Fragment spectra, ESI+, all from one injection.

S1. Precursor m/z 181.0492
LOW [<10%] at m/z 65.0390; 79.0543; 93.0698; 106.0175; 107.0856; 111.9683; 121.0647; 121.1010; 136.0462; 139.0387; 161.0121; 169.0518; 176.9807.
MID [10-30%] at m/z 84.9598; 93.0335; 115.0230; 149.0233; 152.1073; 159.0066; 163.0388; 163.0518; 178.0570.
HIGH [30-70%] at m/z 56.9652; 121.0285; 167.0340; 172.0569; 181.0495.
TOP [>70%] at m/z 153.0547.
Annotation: The ion is C9H9O4+. May be an in-source fragment. Confidence 0.99. tR 4.3 min.

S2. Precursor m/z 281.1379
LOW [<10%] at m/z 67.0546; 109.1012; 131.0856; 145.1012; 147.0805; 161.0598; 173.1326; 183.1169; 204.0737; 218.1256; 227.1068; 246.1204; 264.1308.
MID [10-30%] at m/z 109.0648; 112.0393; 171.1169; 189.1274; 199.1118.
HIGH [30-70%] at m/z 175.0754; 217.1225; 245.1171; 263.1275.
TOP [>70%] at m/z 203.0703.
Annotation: The ion is C15H21O5+. Likely class: Prenol lipids. Confidence 1.00. tR 4.1 min.

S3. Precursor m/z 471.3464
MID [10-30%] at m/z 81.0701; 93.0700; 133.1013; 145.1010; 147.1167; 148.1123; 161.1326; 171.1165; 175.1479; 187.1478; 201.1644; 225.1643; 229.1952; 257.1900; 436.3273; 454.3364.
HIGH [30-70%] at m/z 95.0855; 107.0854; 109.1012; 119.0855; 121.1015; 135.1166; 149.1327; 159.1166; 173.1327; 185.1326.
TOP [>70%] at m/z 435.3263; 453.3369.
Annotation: C30H47O4+; most likely C30H46O4 as [M+H]+. No structure assigned. Likely class: Prenol lipids. Confidence 0.73. tR 4.2 min.

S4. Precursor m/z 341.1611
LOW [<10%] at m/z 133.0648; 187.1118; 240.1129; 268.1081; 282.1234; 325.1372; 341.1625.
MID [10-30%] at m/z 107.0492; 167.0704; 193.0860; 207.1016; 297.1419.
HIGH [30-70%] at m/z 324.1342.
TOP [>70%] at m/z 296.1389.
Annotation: Assigned ions: 324.1342 C18H18N3O3+, 296.1389 C17H18N3O2+, 193.0860 C11H13O3+, 167.0704 C9H11O3+. C18H21N4O3+; most likely C18H20N4O3 as [M+H]+. No structure assigned. Confidence 0.78. tR 4.1 min.
Chance of each structure for C18H20N4O3 [M+H]+: aurantiomide C, CC(C)C=C1NC(=O)C(CCC(N)=O)n2c1nc1ccccc1c2=O: 0.18; something else: 0.82

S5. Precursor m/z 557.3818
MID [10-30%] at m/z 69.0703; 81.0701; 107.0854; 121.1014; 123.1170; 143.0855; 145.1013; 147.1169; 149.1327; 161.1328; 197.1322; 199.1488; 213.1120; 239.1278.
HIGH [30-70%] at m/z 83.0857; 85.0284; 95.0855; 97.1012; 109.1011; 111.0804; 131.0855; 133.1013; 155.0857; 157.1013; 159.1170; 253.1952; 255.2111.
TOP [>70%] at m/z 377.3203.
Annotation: Fragments: 377.3203 C28H41+, 157.1013 C12H13+, 131.0855 C10H11+, 97.1012 C7H13+. The ion is C34H53O6+. Confidence 0.93. tR 4.2 min.

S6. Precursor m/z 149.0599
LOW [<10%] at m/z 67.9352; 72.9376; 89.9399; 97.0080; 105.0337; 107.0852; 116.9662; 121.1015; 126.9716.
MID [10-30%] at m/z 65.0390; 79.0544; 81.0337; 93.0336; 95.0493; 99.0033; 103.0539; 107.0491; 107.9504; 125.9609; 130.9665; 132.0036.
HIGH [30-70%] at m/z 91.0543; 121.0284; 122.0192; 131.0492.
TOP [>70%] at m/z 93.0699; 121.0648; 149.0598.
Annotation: The ion is C9H9O2+. Confidence 1.00. tR 4.3 min.

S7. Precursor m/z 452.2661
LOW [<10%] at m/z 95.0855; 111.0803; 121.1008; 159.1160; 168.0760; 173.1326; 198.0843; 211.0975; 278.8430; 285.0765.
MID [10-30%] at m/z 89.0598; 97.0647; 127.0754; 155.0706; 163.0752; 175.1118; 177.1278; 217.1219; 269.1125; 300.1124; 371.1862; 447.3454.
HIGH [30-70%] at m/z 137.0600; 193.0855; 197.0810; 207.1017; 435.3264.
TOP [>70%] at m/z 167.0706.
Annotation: C24H38NO7+; most likely C24H34O7 as [M+NH4]+. No structure assigned. Confidence 0.93. tR 4.3 min.

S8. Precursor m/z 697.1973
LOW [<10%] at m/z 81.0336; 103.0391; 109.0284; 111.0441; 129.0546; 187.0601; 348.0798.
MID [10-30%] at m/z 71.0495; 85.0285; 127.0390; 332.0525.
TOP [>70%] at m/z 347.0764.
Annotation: Assigned ions: 347.0764 C17H15O8+, 85.0285 C4H5O2+, 71.0495 C4H7O+. The ion is C31H37O18+. Likely class: Flavonoids. Confidence 1.00. tR 4.4 min.

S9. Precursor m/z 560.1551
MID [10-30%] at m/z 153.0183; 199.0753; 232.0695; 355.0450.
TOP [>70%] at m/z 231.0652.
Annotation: Main product ions: 355.0450 C18H11O8+, 231.0652 C13H11O4+, 199.0753 C13H11O2+, 153.0183 C7H5O4+. Level 2: C30H22O10 | [M+NH4]+ | O=C1Oc2cc(O)cc(O)c2C(c2ccc(O)cc2)C1C1C(=O)Oc2cc(O)cc(O)c2C1c1ccc(O)cc1. tR 4.3 min.

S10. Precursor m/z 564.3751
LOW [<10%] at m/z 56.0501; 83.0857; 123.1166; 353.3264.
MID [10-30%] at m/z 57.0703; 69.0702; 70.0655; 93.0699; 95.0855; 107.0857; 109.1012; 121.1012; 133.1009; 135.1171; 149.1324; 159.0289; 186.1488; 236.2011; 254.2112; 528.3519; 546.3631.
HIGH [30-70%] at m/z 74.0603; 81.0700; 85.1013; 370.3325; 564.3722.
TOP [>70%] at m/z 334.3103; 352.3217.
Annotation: C28H54NO10+; most likely C28H53NO10 as [M+H]+. No structure assigned. Likely class: Carboxylic acids and derivatives. Confidence 0.94. tR 4.3 min.
Chance of each structure for C28H53NO10 [M+H]+: CCCCC(C)C(O)C(CC(C)CC(O)CCCCC(O)CC(O)C(C)N)OC(=O)CC(CC(=O)O)C(=O)O: 0.21; CCCCC(C)C(OC(=O)CC(CC(=O)O)C(=O)O)C(O)CC(C)CC(O)CCCCC(O)CC(O)C(C)N: 0.19; CCCCC(C)C(O)C(CC(C)CC(O)CCCCCC(O)C(O)C(C)N)OC(=O)CC(CC(=O)O)C(=O)O: 0.05; something else: 0.55

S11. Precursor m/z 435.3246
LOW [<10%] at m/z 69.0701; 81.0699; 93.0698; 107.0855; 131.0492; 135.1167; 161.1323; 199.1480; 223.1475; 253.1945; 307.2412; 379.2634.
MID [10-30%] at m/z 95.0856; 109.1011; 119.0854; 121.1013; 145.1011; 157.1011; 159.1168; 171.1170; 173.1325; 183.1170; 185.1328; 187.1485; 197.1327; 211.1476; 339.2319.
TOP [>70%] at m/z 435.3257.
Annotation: The ion is C30H43O2+. Confidence 1.00. tR 4.2 min.

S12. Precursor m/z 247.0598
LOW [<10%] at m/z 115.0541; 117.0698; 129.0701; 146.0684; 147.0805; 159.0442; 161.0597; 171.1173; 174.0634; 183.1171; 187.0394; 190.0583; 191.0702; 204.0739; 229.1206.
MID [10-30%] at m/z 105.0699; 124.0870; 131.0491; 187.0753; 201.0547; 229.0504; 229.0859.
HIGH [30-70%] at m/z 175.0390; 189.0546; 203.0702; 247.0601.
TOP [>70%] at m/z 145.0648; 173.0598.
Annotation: The ion is C13H11O5+. Confidence 0.99. tR 4.3 min.

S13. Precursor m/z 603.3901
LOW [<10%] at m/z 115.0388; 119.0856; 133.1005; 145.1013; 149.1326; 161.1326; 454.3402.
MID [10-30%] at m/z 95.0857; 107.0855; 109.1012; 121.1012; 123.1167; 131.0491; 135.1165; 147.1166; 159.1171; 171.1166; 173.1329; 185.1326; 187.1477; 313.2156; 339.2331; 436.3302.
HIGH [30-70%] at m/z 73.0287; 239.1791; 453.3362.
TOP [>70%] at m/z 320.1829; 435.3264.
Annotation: The ion is C35H55O8+. Confidence 1.00. tR 4.2 min.

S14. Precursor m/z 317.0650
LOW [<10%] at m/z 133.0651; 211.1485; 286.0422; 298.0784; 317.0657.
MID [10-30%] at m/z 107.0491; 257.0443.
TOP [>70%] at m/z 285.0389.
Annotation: Peaks explained: 285.0389 C15H9O6+, 257.0443 C14H9O5+, 107.0491 C7H7O+. The ion is C16H13O7+. Likely class: Benzopyrans. Confidence 1.00. tR 4.2 min.

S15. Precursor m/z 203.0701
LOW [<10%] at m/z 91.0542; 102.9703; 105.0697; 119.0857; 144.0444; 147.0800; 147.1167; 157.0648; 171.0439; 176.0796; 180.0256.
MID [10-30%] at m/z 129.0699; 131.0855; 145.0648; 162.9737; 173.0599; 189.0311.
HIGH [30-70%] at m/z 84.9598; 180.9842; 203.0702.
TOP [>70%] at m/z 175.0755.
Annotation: The ion is C12H11O3+. Confidence 1.00. tR 4.3 min.

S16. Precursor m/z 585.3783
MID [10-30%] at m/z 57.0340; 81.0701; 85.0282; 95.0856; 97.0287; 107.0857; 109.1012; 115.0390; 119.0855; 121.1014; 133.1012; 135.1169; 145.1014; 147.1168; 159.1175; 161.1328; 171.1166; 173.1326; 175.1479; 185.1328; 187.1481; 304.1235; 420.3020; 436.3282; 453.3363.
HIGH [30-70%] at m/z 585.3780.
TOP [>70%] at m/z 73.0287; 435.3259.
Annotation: Assigned ions: 435.3259 C30H43O2+, 73.0287 C3H5O2+. The ion is C35H53O7+. Confidence 0.97. tR 4.2 min.

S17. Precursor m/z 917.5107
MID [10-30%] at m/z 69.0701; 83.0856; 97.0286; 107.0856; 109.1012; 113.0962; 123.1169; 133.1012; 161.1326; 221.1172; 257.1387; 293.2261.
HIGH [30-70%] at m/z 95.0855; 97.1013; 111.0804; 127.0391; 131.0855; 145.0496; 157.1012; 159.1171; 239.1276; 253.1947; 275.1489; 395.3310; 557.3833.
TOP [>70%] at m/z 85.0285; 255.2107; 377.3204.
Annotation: C46H76O18, [M+H]+, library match (level 2). SMILES CC(C)=C(C)CC(OC1OC(CO)C(O)C(O)C1O)C(C)C1CCC2C3CC=C4CC(OC5OC(COC6OC(CO)C(O)C(O)C6O)C(O)C(O)C5O)CC(O)C4(C)C3CCC12C A positional isomer or stereoisomer could give the same spectrum. Class: Lipids and lipid-like molecules / Steroids and steroid derivatives. tR 4.2 min.

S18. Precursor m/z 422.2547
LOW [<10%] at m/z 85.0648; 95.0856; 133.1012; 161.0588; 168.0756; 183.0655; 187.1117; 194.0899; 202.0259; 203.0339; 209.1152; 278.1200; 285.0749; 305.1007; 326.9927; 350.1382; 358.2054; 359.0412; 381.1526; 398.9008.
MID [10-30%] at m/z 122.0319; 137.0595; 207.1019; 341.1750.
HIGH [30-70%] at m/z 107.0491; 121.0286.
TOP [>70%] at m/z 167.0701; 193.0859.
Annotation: C23H36NO6+; most likely C23H32O6 as [M+NH4]+. No structure assigned. Likely class: Diarylheptanoids. Confidence 0.94. tR 4.1 min.

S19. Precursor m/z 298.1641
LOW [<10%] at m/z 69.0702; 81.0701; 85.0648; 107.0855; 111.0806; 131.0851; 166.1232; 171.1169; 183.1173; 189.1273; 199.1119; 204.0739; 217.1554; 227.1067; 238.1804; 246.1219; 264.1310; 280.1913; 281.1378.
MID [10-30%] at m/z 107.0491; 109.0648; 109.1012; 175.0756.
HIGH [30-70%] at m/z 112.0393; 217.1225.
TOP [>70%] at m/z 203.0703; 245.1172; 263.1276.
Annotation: Peaks explained: 263.1276 C15H19O4+, 245.1172 C15H17O3+, 217.1225 C14H17O2+, 203.0703 C12H11O3+. The ion is C15H24NO5+. Confidence 1.00. tR 4.1 min.

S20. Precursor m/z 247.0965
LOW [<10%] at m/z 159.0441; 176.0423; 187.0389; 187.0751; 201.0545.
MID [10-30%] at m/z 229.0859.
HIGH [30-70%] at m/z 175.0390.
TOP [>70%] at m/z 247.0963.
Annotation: C14H15O4+; most likely C14H14O4 as [M+H]+. No structure assigned. Likely class: Coumarins and derivatives. Confidence 0.99. tR 4.2 min.
Chance of each structure for C14H14O4 [M+H]+: CC1(C)Oc2ccc3ccc(=O)oc3c2CC1O: 0.28; columbianetin, CC(C)(O)C1Cc2c(ccc3ccc(=O)oc23)O1: 0.14; CC1(CO)CCc2c(ccc3ccc(=O)oc23)O1: 0.11; CC(CO)C1Cc2c(ccc3ccc(=O)oc23)O1 (in silico): 0.08; CC1(C)OC1Cc1c(O)ccc2ccc(=O)oc12: 0.03; something else: 0.36

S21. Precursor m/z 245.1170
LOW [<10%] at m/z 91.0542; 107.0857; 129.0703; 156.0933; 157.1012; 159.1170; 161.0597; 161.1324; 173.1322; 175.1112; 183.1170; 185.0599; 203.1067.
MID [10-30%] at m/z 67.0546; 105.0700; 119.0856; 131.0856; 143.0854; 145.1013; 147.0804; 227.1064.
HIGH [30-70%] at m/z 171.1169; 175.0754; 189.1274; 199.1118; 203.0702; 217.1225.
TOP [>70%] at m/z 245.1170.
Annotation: The ion is C15H17O3+. Confidence 1.00. tR 4.4 min.

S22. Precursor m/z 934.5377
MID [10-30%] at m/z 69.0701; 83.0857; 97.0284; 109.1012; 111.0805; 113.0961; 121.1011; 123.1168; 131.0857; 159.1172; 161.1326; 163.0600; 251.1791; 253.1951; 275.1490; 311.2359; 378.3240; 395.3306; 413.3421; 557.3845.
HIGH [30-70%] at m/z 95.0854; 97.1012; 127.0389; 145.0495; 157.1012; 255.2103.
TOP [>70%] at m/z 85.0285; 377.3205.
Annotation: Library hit: CC(C)=C(C)CC(OC1OC(CO)C(O)C(O)C1O)C(C)C1CCC2C3CC=C4CC(OC5OC(COC6OC(CO)C(O)C(O)C6O)C(O)C(O)C5O)CC(O)C4(C)C3CCC12C; C46H76O18; [M+NH4]+. Isomers are not excluded. Belongs to Steroids and steroid derivatives. tR 4.2 min.

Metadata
Acquired on: Q-Exactive plus
Sample: dose: concentration level 1; material: NIH standard mixture; run type: standard; method: MS1 resolution 17K, TOP8
Study: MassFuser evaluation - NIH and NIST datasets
